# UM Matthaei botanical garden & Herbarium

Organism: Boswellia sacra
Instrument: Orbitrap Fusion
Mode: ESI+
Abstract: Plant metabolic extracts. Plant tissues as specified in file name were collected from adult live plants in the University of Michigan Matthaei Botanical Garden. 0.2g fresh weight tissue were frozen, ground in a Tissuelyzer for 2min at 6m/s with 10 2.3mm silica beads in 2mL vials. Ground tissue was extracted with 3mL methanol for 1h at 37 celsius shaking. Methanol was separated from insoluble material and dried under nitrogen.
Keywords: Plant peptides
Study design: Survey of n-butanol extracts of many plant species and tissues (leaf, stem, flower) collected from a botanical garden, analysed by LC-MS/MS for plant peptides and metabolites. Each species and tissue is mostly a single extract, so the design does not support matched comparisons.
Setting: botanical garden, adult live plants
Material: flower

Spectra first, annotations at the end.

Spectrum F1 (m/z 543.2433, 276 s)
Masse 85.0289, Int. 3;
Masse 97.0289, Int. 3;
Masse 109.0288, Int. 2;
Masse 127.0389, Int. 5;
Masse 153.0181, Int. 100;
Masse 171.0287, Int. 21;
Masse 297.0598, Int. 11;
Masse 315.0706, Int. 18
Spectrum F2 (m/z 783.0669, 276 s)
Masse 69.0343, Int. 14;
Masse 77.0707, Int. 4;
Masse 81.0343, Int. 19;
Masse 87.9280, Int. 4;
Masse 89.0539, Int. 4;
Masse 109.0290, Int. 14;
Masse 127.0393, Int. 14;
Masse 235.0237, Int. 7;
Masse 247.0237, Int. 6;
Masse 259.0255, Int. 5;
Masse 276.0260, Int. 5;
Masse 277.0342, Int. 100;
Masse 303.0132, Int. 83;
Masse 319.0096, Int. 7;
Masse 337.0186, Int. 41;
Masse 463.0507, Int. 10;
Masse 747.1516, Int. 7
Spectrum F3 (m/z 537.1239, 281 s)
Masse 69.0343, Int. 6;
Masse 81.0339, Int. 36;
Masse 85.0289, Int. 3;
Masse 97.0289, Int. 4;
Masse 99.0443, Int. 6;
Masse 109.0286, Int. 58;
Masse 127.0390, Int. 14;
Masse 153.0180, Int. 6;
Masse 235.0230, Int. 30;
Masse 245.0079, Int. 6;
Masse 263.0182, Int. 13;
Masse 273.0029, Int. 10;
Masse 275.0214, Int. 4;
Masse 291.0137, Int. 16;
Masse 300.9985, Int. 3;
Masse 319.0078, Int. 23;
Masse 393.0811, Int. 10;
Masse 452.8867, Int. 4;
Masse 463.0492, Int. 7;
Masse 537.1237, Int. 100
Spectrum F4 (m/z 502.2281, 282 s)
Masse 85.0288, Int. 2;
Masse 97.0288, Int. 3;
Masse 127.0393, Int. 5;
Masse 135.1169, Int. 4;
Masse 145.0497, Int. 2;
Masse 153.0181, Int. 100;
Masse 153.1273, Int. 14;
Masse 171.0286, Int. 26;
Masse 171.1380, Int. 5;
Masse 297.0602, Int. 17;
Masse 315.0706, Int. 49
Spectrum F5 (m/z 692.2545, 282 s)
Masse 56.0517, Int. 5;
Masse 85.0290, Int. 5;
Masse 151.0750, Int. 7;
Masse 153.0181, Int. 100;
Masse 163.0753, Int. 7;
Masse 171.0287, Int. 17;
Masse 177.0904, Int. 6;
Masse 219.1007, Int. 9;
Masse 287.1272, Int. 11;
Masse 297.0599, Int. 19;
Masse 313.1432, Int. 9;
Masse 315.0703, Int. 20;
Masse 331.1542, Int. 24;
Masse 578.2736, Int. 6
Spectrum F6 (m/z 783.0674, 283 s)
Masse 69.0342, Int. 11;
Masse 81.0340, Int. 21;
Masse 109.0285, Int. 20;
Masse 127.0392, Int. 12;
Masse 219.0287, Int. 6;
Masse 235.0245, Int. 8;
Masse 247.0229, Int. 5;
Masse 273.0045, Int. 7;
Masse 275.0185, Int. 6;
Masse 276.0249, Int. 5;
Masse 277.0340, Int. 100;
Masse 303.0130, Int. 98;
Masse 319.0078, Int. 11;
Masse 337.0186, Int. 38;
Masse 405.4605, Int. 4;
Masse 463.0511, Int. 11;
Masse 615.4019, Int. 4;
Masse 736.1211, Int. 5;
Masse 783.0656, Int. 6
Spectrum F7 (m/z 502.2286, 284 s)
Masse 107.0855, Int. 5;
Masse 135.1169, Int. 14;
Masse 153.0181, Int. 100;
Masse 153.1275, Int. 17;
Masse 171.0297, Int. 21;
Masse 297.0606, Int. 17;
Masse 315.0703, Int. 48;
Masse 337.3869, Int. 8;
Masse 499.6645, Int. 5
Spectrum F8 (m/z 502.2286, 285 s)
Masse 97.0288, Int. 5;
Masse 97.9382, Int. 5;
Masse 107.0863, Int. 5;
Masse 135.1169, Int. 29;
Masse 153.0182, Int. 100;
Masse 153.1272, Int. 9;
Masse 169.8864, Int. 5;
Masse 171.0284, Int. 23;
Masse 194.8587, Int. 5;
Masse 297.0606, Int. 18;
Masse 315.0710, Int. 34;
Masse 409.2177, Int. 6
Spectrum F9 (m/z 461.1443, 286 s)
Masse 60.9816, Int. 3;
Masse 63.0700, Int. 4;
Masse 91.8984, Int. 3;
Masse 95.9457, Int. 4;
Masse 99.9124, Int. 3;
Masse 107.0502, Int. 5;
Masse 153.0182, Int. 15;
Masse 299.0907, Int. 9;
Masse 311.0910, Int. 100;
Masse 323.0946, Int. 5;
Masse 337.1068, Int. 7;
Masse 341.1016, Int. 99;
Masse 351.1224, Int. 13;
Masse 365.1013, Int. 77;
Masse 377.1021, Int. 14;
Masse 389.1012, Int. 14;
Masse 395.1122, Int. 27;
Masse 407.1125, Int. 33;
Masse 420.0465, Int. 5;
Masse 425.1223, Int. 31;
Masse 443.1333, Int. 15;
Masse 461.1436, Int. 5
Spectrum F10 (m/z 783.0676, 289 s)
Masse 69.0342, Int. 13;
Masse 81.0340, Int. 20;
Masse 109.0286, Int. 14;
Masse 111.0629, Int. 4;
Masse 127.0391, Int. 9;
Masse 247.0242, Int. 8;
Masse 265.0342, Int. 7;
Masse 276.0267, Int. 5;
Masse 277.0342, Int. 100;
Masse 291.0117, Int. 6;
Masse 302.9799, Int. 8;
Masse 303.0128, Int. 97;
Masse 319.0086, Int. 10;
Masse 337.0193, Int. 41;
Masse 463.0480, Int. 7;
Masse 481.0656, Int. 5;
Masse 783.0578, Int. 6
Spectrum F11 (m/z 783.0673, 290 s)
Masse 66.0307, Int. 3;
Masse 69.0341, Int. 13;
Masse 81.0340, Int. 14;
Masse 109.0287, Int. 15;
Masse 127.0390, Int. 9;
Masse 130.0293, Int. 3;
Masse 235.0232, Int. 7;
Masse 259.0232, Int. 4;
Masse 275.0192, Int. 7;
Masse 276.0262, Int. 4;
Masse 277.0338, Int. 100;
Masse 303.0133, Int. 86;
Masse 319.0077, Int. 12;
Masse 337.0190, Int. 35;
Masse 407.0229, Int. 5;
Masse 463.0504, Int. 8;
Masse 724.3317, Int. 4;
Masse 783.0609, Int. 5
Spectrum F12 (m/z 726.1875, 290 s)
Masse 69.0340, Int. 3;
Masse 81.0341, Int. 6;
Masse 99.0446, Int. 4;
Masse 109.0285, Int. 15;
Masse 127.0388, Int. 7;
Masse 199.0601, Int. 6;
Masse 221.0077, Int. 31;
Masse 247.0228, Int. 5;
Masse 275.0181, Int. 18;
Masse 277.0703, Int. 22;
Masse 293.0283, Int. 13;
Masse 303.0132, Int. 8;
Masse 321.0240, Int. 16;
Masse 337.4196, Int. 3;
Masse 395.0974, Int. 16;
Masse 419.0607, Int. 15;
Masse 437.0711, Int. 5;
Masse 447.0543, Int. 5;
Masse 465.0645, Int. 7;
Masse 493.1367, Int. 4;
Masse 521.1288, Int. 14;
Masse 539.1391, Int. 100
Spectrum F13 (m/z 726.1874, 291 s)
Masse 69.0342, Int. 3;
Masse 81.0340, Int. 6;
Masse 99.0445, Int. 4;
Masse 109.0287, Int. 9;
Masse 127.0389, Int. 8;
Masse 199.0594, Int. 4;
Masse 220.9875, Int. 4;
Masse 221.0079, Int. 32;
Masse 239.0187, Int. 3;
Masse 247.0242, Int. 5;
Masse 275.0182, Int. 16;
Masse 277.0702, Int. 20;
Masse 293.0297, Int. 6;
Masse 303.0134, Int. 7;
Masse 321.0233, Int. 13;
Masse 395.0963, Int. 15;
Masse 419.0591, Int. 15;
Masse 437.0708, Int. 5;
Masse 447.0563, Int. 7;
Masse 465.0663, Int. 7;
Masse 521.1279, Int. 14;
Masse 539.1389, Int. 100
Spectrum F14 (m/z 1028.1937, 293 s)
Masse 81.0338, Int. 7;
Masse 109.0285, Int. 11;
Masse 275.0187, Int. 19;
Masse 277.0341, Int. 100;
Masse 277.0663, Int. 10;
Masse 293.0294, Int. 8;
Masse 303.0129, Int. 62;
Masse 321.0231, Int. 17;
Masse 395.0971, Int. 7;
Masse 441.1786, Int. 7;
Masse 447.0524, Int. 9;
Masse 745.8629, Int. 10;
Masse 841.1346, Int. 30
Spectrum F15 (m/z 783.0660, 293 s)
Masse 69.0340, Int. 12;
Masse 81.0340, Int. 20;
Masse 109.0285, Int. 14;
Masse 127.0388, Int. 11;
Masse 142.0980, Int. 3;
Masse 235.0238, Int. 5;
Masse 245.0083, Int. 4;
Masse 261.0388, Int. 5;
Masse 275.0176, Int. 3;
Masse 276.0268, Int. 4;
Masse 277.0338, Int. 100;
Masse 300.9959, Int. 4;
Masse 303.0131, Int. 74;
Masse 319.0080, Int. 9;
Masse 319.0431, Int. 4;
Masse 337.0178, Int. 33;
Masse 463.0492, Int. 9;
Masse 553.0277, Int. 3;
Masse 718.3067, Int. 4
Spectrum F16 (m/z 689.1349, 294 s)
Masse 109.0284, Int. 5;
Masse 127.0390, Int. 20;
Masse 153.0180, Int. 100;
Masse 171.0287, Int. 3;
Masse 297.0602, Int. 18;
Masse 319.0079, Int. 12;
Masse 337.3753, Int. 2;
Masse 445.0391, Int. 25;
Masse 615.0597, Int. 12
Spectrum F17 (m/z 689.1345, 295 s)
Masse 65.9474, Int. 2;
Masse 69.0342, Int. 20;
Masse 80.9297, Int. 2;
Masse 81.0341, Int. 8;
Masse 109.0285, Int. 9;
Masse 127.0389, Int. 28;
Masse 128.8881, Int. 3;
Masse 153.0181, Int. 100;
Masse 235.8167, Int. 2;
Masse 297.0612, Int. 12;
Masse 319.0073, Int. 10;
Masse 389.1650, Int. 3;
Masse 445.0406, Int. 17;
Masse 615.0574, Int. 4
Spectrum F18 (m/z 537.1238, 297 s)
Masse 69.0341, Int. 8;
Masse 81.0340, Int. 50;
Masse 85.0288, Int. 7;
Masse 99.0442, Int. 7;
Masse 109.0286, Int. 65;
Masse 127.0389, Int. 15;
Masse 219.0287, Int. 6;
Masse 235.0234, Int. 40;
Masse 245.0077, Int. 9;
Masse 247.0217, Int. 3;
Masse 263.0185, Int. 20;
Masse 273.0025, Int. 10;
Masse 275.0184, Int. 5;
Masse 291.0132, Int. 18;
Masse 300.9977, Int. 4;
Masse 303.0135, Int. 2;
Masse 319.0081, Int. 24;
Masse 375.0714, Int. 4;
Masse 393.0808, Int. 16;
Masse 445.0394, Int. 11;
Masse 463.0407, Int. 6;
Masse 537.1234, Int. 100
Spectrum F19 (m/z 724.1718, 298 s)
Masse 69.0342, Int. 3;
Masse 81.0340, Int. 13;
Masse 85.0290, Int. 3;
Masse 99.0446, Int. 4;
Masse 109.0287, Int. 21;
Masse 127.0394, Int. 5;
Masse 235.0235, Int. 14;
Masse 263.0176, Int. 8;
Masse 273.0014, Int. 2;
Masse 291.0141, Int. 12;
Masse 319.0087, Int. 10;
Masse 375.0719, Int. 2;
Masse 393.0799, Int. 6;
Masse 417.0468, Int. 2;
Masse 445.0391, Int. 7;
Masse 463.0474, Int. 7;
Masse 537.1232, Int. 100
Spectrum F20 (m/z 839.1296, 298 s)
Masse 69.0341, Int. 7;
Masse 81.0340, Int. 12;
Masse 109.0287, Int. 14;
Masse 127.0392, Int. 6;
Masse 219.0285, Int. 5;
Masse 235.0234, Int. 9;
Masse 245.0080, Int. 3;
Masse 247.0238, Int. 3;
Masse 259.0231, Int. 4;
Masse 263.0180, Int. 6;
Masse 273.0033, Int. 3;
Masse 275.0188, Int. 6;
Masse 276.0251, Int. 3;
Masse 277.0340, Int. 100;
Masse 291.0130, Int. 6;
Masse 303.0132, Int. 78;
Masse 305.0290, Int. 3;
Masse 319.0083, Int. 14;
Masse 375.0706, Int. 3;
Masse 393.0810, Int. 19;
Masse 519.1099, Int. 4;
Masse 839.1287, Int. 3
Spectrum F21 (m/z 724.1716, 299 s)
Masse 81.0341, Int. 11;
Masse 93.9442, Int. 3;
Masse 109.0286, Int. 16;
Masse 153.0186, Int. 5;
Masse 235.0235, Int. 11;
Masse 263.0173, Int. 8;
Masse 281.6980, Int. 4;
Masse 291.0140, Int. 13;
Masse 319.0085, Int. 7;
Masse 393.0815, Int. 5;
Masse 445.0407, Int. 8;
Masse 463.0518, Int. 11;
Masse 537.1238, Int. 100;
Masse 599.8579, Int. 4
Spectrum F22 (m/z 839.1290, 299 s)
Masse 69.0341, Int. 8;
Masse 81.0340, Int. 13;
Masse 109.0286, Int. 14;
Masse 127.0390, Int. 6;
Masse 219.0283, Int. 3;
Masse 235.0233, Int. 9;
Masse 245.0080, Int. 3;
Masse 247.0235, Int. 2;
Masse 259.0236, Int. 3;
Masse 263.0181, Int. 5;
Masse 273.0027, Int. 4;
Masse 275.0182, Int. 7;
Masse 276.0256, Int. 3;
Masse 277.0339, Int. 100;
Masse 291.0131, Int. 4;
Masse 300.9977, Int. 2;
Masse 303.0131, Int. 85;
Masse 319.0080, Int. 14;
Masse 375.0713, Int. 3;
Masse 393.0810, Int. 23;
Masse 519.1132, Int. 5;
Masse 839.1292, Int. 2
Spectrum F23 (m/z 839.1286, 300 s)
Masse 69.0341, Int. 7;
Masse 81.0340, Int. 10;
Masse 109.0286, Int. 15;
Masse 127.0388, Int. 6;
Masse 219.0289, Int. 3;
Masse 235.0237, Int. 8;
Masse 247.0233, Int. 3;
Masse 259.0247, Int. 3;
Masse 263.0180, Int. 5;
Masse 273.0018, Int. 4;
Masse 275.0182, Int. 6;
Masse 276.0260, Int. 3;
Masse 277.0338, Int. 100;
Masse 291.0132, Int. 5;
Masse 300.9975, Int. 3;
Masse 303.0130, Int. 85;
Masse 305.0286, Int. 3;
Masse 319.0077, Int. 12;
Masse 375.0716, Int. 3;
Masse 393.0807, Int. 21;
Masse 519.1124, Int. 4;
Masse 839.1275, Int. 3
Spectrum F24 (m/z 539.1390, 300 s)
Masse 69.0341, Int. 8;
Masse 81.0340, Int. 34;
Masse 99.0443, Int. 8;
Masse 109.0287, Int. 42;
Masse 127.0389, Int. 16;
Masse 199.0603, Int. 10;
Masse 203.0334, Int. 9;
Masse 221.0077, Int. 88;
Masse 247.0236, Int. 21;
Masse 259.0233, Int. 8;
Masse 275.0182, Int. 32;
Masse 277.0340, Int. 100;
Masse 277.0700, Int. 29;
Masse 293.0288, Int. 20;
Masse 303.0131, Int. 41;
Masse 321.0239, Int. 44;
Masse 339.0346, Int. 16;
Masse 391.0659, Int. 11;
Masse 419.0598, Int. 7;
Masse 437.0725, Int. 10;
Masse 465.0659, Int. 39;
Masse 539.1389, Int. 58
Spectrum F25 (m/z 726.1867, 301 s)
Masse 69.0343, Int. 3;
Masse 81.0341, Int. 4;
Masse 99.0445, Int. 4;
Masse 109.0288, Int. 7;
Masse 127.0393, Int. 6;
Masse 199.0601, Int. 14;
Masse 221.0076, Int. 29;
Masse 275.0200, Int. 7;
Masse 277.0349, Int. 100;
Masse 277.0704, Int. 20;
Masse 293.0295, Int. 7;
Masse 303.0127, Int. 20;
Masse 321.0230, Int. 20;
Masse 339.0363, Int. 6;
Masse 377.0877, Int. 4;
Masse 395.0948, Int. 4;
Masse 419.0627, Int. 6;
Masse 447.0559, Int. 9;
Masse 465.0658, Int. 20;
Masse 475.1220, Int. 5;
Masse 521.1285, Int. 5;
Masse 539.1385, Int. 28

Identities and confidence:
F1 (543.2433): Composition C26H39O12+; not identified further.
Ranked candidates for C26H38O12 [M+H]+: CC(CCC1(O)C(C)CC(=O)CC1(C)C)OC1OC(COC(=O)c2cc(O)c(O)c(O)c2)C(O)C(O)C1O (in silico) (7%); CC(O)C=CC1(O)C(C)CC(OC2OC(COC(=O)c3cc(O)c(O)c(O)c3)C(O)C(O)C2O)CC1(C)C (in silico) (3%); not listed (90%)
Peak formulas, by exact mass: 315.0706 C13H15O9+; 297.0598 C13H13O8+; 171.0287 C7H7O5+; 153.0181 C7H5O4+
F2 (783.0669): Composition C34H23O22+; not identified further. Class: Tannins.
Peak formulas, by exact mass: 463.0507 C20H15O13+; 337.0186 C14H9O10+; 277.0342 C13H9O7+; 247.0237 C12H7O6+; 235.0237 C11H7O6+; 109.0290 C6H5O2+; 81.0343 C5H5O+; 69.0343 C4H5O+
F3 (537.1239): Tentative composition C24H25O14+.
Peak formulas, by exact mass: 537.1237 precursor; 463.0492 C20H15O13+ (loss of C4H10O); 393.0811 C18H17O10+; 291.0137 C13H7O8+; 263.0182 C12H7O7+; 235.0230 C11H7O6+; 153.0180 C7H5O4+; 109.0286 C6H5O2+; 99.0443 C5H7O2+; 97.0289 C5H5O2+; 85.0289 C4H5O2+; 81.0339 C5H5O+; 69.0343 C4H5O+
F4 (502.2281): Ion C23H36NO11+, likely [M+NH4]+ of C23H32O11; structure open. Class: Benzene and substituted derivatives.
Ranked candidates for C23H32O11 [M+NH4]+: CC1(C)OC2(C)CCC1CC2OC1OC(COC(=O)c2cc(O)c(O)c(O)c2)C(O)C(O)C1O (24%); CC(C)(O)C1CC=C(COC2OC(COC(=O)c3cc(O)c(O)c(O)c3)C(O)C(O)C2O)CC1 (5%); not listed (71%)
Peak formulas, by exact mass: 315.0706 C13H15O9+; 297.0602 C13H13O8+; 171.1380 C10H19O2+; 171.0286 C7H7O5+; 153.1273 C10H17O+; 153.0181 C7H5O4+
F5 (692.2545): Ion C33H42NO15+, likely [M+NH4]+ of C33H38O15; structure open. Class: 2-arylbenzofuran flavonoids.
Peak formulas, by exact mass: 331.1542 C19H23O5+; 315.0703 C13H15O9+; 313.1432 C19H21O4+; 297.0599 C13H13O8+; 287.1272 C17H19O4+; 219.1007 C13H15O3+; 177.0904 C11H13O2+; 171.0287 C7H7O5+; 163.0753 C10H11O2+; 153.0181 C7H5O4+; 151.0750 C9H11O2+; 85.0290 C4H5O2+
F6 (783.0674): Composition C34H23O22+; not identified further. Class: Tannins.
Peak formulas, by exact mass: 783.0656 precursor; 463.0511 C20H15O13+; 337.0186 C14H9O10+; 277.0340 C13H9O7+; 275.0185 C13H7O7+; 247.0229 C12H7O6+; 235.0245 C11H7O6+; 219.0287 C11H7O5+; 109.0285 C6H5O2+; 81.0340 C5H5O+; 69.0342 C4H5O+
F7 (502.2286): Ion C23H36NO11+, likely [M+NH4]+ of C23H32O11; structure open. Class: Benzene and substituted derivatives.
Ranked candidates for C23H32O11 [M+NH4]+: CC1(C)OC2(C)CCC1CC2OC1OC(COC(=O)c2cc(O)c(O)c(O)c2)C(O)C(O)C1O (24%); CC(C)(O)C1CC=C(COC2OC(COC(=O)c3cc(O)c(O)c(O)c3)C(O)C(O)C2O)CC1 (5%); not listed (71%)
Peak formulas, by exact mass: 315.0703 C13H15O9+; 297.0606 C13H13O8+; 171.0297 C7H7O5+; 153.1275 C10H17O+; 153.0181 C7H5O4+; 135.1169 C10H15+; 107.0855 C8H11+
F8 (502.2286): Ion C23H36NO11+, likely [M+NH4]+ of C23H32O11; structure open. Class: Benzene and substituted derivatives.
Ranked candidates for C23H32O11 [M+NH4]+: CC1(C)OC2(C)CCC1CC2OC1OC(COC(=O)c2cc(O)c(O)c(O)c2)C(O)C(O)C1O (24%); CC(C)(O)C1CC=C(COC2OC(COC(=O)c3cc(O)c(O)c(O)c3)C(O)C(O)C2O)CC1 (5%); not listed (71%)
Peak formulas, by exact mass: 315.0710 C13H15O9+; 297.0606 C13H13O8+; 171.0284 C7H7O5+; 153.1272 C10H17O+; 153.0182 C7H5O4+; 135.1169 C10H15+; 107.0863 C8H11+; 97.0288 C5H5O2+
F9 (461.1443): Composition C23H25O10+; not identified further.
Peak formulas, by exact mass: 461.1436 precursor; 443.1333 C23H23O9+ (loss of H2O); 425.1223 C23H21O8+ (loss of 2 H2O); 407.1125 C23H19O7+ (loss of 3 H2O); 395.1122 C22H19O7+ (loss of CH6O3); 389.1012 C23H17O6+ (loss of H8O4); 377.1021 C22H17O6+ (loss of CH8O4); 365.1013 C21H17O6+ (loss of C2H8O4); 351.1224 C21H19O5+; 341.1016 C19H17O6+; 337.1068 C20H17O5+; 311.0910 C18H15O5+; 299.0907 C17H15O5+; 153.0182 C7H5O4+
F10 (783.0676): Composition C34H23O22+; not identified further. Class: Tannins.
Peak formulas, by exact mass: 337.0193 C14H9O10+; 277.0342 C13H9O7+; 265.0342 C12H9O7+; 247.0242 C12H7O6+; 109.0286 C6H5O2+; 81.0340 C5H5O+; 69.0342 C4H5O+
F11 (783.0673): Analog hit: Pedunculagin | O=CC1OC(=O)c2cc(O)c(O)c(O)c2-c2c(cc(O)c(O)c2O)C(=O)OC1C1OC(=O)c2cc(O)c(O)c(O)c2-c2c(cc(O)c(O)c2O)C(=O)OCC1O | [M+H]+ | delta -2.0157 | -H2. Ion C34H23O22+, neutral C34H22O22. Treat the relationship as a lead only.
Peak formulas, by exact mass: 783.0609 precursor; 463.0504 C20H15O13+; 277.0338 C13H9O7+; 275.0192 C13H7O7+; 259.0232 C13H7O6+; 81.0340 C5H5O+; 69.0341 C4H5O+
F12 (726.1875): Composition C31H36NO19+; not identified further.
Peak formulas, by exact mass: 539.1391 C24H27O14+; 521.1288 C24H25O13+; 447.0543 C20H15O12+; 437.0711 C19H17O12+; 419.0607 C19H15O11+; 395.0974 C18H19O10+; 321.0240 C14H9O9+; 293.0283 C13H9O8+; 277.0703 C14H13O6+; 275.0181 C13H7O7+; 247.0228 C12H7O6+; 199.0601 C9H11O5+; 109.0285 C6H5O2+; 81.0341 C5H5O+
F13 (726.1874): Ion C31H36NO19+, likely [M+NH4]+ of C31H32O19; structure open.
Peak formulas, by exact mass: 539.1389 C24H27O14+; 521.1279 C24H25O13+; 465.0663 C20H17O13+; 447.0563 C20H15O12+; 437.0708 C19H17O12+; 395.0963 C18H19O10+; 321.0233 C14H9O9+; 293.0297 C13H9O8+; 277.0702 C14H13O6+; 275.0182 C13H7O7+; 247.0242 C12H7O6+; 199.0594 C9H11O5+; 109.0287 C6H5O2+; 81.0340 C5H5O+
F14 (1028.1937): Composition C45H42NO27+; not identified further. Class: Tannins.
Peak formulas, by exact mass: 841.1346 C37H31NO22+•; 395.0971 C18H19O10+; 321.0231 C14H9O9+; 293.0294 C13H9O8+; 277.0341 C13H9O7+; 275.0187 C13H7O7+; 109.0285 C6H5O2+; 81.0338 C5H5O+
F15 (783.0660): Composition C34H23O22+; not identified further. Class: Tannins.
Peak formulas, by exact mass: 463.0492 C20H15O13+; 337.0178 C14H9O10+; 277.0338 C13H9O7+; 261.0388 C13H9O6+; 235.0238 C11H7O6+; 109.0285 C6H5O2+; 81.0340 C5H5O+; 69.0340 C4H5O+
F16 (689.1349): Ion C31H29O18+, likely [M+H]+ of C31H28O18; structure open. Class: Tannins.
Peak formulas, by exact mass: 615.0597 C27H19O17+ (loss of C4H10O); 445.0391 C20H13O12+; 297.0602 C13H13O8+; 153.0180 C7H5O4+; 109.0284 C6H5O2+
F17 (689.1345): Ion C31H29O18+, likely [M+H]+ of C31H28O18; structure open. Class: Tannins.
Peak formulas, by exact mass: 445.0406 C20H13O12+; 297.0612 C13H13O8+; 153.0181 C7H5O4+; 109.0285 C6H5O2+; 81.0341 C5H5O+; 69.0342 C4H5O+
F18 (537.1238): Tentative composition C24H25O14+.
Peak formulas, by exact mass: 537.1234 precursor; 393.0808 C18H17O10+; 375.0714 C18H15O9+; 291.0132 C13H7O8+; 275.0184 C13H7O7+; 263.0185 C12H7O7+; 235.0234 C11H7O6+; 219.0287 C11H7O5+; 109.0286 C6H5O2+; 99.0442 C5H7O2+; 85.0288 C4H5O2+; 81.0340 C5H5O+; 69.0341 C4H5O+
F19 (724.1718): Ion C31H34NO19+, likely [M+NH4]+ of C31H30O19; structure open. Class: Tannins.
Peak formulas, by exact mass: 537.1232 C24H25O14+; 445.0391 C20H13O12+; 291.0141 C13H7O8+; 263.0176 C12H7O7+; 235.0235 C11H7O6+; 109.0287 C6H5O2+; 99.0446 C5H7O2+; 81.0340 C5H5O+
F20 (839.1296): Composition C38H31O22+; not identified further. Class: Tannins.
Peak formulas, by exact mass: 839.1287 precursor; 393.0810 C18H17O10+; 291.0130 C13H7O8+; 277.0340 C13H9O7+; 275.0188 C13H7O7+; 263.0180 C12H7O7+; 235.0234 C11H7O6+; 219.0285 C11H7O5+; 109.0287 C6H5O2+; 81.0340 C5H5O+; 69.0341 C4H5O+
F21 (724.1716): Ion C31H34NO19+, likely [M+NH4]+ of C31H30O19; structure open. Class: Tannins.
Peak formulas, by exact mass: 537.1238 C24H25O14+; 463.0518 C20H15O13+; 445.0407 C20H13O12+; 393.0815 C18H17O10+; 291.0140 C13H7O8+; 235.0235 C11H7O6+; 153.0186 C7H5O4+; 109.0286 C6H5O2+; 81.0341 C5H5O+
F22 (839.1290): Composition C38H31O22+; not identified further. Class: Tannins.
Peak formulas, by exact mass: 839.1292 precursor; 519.1132 C24H23O13+; 393.0810 C18H17O10+; 291.0131 C13H7O8+; 277.0339 C13H9O7+; 275.0182 C13H7O7+; 263.0181 C12H7O7+; 235.0233 C11H7O6+; 109.0286 C6H5O2+; 81.0340 C5H5O+; 69.0341 C4H5O+
F23 (839.1286): Composition C38H31O22+; not identified further. Class: Tannins.
Peak formulas, by exact mass: 839.1275 precursor; 519.1124 C24H23O13+; 393.0807 C18H17O10+; 291.0132 C13H7O8+; 277.0338 C13H9O7+; 275.0182 C13H7O7+; 263.0180 C12H7O7+; 235.0237 C11H7O6+; 109.0286 C6H5O2+; 81.0340 C5H5O+; 69.0341 C4H5O+
F24 (539.1390): Formula only (level 4): ion C24H27O14+; adduct uncertain. Co-elutes with F25, which gives this ion as a fragment: possibly formed in the source.
Peak formulas, by exact mass: 539.1389 precursor; 465.0659 C20H17O13+ (loss of C4H10O); 437.0725 C19H17O12+; 419.0598 C19H15O11+; 391.0659 C18H15O10+; 339.0346 C14H11O10+; 321.0239 C14H9O9+; 293.0288 C13H9O8+; 277.0700 C14H13O6+; 277.0340 C13H9O7+; 275.0182 C13H7O7+; 259.0233 C13H7O6+; 247.0236 C12H7O6+; 203.0334 C11H7O4+; 199.0603 C9H11O5+; 109.0287 C6H5O2+; 99.0443 C5H7O2+; 81.0340 C5H5O+; 69.0341 C4H5O+
F25 (726.1867): Composition C31H36NO19+; not identified further.
Peak formulas, by exact mass: 539.1385 C24H27O14+; 521.1285 C24H25O13+; 475.1220 C23H23O11+; 465.0658 C20H17O13+; 447.0559 C20H15O12+; 377.0877 C18H17O9+; 321.0230 C14H9O9+; 293.0295 C13H9O8+; 277.0704 C14H13O6+; 277.0349 C13H9O7+; 199.0601 C9H11O5+; 109.0288 C6H5O2+; 99.0445 C5H7O2+; 81.0341 C5H5O+
